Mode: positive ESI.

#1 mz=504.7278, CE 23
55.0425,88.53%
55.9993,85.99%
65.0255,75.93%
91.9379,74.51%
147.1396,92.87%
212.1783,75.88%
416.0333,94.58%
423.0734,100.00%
No annotation. It comes off at 1.3 min.

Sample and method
Source: Homo sapiens
MS platform: Thermo Orbitrap Exploris 240
Sample: time: 72 hours post infection; strain: HFF-hTERT fibroblasts; treatment: mock infection; material: cultured fibroblast cells; sample source: Primary human fibroblast cells (HFF)
Title: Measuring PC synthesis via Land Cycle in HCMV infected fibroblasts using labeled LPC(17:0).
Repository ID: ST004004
